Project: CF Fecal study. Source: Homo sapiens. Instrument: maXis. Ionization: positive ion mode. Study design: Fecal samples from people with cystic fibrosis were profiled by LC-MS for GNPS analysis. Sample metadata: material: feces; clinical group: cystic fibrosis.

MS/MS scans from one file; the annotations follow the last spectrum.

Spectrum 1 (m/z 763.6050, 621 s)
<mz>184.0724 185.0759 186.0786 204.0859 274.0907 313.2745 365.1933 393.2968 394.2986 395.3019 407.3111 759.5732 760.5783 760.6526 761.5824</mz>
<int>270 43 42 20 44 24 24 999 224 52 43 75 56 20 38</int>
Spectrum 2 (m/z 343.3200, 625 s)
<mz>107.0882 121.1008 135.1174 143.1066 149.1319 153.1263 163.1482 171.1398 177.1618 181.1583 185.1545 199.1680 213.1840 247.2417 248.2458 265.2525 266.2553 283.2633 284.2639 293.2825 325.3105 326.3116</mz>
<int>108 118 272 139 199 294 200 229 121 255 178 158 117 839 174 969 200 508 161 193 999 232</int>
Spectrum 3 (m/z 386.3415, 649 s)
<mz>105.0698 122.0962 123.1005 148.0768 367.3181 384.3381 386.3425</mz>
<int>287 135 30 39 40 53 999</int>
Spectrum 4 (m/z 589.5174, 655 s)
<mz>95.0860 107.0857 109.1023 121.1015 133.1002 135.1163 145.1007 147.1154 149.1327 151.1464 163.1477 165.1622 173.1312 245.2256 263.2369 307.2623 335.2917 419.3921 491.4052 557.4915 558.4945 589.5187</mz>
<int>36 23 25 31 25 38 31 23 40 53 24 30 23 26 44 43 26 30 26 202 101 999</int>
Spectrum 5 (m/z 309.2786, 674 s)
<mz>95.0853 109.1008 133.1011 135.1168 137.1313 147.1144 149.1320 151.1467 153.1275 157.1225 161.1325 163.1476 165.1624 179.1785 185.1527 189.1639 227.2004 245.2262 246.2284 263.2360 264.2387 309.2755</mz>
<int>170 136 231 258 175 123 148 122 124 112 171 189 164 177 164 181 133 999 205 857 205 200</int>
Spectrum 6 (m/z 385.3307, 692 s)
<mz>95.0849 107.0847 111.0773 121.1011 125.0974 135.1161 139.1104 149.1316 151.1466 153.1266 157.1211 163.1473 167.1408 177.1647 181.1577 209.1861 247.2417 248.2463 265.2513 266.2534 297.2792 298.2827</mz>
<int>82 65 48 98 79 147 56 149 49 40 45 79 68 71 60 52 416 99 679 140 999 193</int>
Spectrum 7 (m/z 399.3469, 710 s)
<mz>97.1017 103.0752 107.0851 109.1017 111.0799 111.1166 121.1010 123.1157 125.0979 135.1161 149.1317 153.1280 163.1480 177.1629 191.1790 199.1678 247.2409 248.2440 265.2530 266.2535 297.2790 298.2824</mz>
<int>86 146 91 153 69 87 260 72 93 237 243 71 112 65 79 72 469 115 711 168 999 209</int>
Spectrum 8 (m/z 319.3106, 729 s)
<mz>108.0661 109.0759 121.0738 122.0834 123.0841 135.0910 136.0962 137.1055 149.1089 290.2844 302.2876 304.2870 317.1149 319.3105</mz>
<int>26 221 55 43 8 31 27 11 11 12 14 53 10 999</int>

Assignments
1 (763.6050): Composition C44H84NaO8+; not identified further. Likely class: Fatty Acyls. Estimated probability 0.99.
Fragment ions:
- 407.3111 = C23H44NaO4+
- 393.2968 = C22H42NaO4+
- 184.0724 = C9H12O4+•
2 (343.3200): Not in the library, but it fragments like Methyl 12-hydroxyoctadecanoate (CCCCCCC(O)CCCCCCCCCCC(=O)OC) offset by +28.0313 = +C2H4. That gives C21H42O3 ([M+H]+). The scaffold is a hypothesis.
Fragment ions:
- 325.3105 = C21H41O2+ loss of H2O
- 293.2825 = C20H37O+ loss of CH6O2
- 265.2525 = C18H33O+ loss of C3H10O2
- 247.2417 = C18H31+ loss of C3H12O3
- 213.1840 = C13H25O2+
- 199.1680 = C12H23O2+
- 181.1583 = C12H21O+
- 163.1482 = C12H19+
- 153.1263 = C10H17O+
- 149.1319 = C11H17+
- 143.1066 = C8H15O2+
- 135.1174 = C10H15+
- 121.1008 = C9H13+
3 (386.3415): Ion C26H44NO+, likely [M+H]+ of C26H43NO; structure open.
Fragment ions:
- 122.0962 = C8H12N+
- 105.0698 = C8H9+
4 (589.5174): Composition C38H69O4+; not identified further.
Fragment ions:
- 589.5187 = C38H69O4+ (precursor)
- 557.4915 = C37H65O3+ loss of CH4O
- 307.2623 = C20H35O2+
- 263.2369 = C18H31O+
- 245.2256 = C18H29+
- 173.1312 = C13H17+
- 163.1477 = C12H19+
- 149.1327 = C11H17+
- 145.1007 = C11H13+
- 135.1163 = C10H15+
- 133.1002 = C10H13+
- 121.1015 = C9H13+
- 107.0857 = C8H11+
- 95.0860 = C7H11+
5 (309.2786): Ion C20H37O2+, likely [M+H]+ of C20H36O2; structure open. Likely class: Fatty Acyls. Estimated probability 0.94.
Fragment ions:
- 309.2755 = C20H37O2+ (precursor)
- 263.2360 = C18H31O+ loss of C2H6O
- 245.2262 = C18H29+ loss of C2H8O2
- 227.2004 = C14H27O2+ loss of C6H10
- 185.1527 = C11H21O2+
- 179.1785 = C13H23+
- 163.1476 = C12H19+
- 161.1325 = C12H17+
- 157.1225 = C9H17O2+
- 153.1275 = C10H17O+
- 149.1320 = C11H17+
- 137.1313 = C10H17+
- 135.1168 = C10H15+
- 133.1011 = C10H13+
- 109.1008 = C8H13+
- 95.0853 = C7H11+
6 (385.3307): Ion C23H45O4+, likely [M+H]+ of C23H44O4; structure open. Estimated probability 0.99.
Fragment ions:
- 297.2792 = C19H37O2+ loss of C4H8O2
- 265.2513 = C18H33O+
- 181.1577 = C12H21O+
- 163.1473 = C12H19+
- 157.1211 = C9H17O2+
- 149.1316 = C11H17+
- 135.1161 = C10H15+
- 121.1011 = C9H13+
- 107.0847 = C8H11+
- 95.0849 = C7H11+
Ranked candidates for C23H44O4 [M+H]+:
- CCCCCCCCCC(CCCCCCCC(=O)OC)OC(=O)CCC (in silico) (15%)
- CCCCCCCCC(CCCCCCCCC(=O)OC)OC(=O)CCC (in silico) (3%)
- none of these (82%)
7 (399.3469): Ion C24H47O4+, likely [M+H]+ of C24H46O4; structure open. Estimated probability 0.99.
Fragment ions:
- 297.2790 = C19H37O2+
- 265.2530 = C18H33O+
- 199.1678 = C12H23O2+
- 191.1790 = C14H23+
- 177.1629 = C13H21+
- 163.1480 = C12H19+
- 153.1280 = C10H17O+
- 149.1317 = C11H17+
- 135.1161 = C10H15+
- 123.1157 = C9H15+
- 121.1010 = C9H13+
- 111.1166 = C8H15+
- 111.0799 = C7H11O+
- 109.1017 = C8H13+
- 107.0851 = C8H11+
- 103.0752 = C5H11O2+
- 97.1017 = C7H13+
8 (319.3106): Composition C21H39N2+; not identified further. Estimated probability 0.99.
Fragment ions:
- 319.3105 = C21H39N2+ (precursor)
- 304.2870 = C20H36N2+•
- 290.2844 = C20H36N+ loss of CH3N
- 135.0910 = C8H11N2+
- 122.0834 = C7H10N2+•
- 109.0759 = C6H9N2+
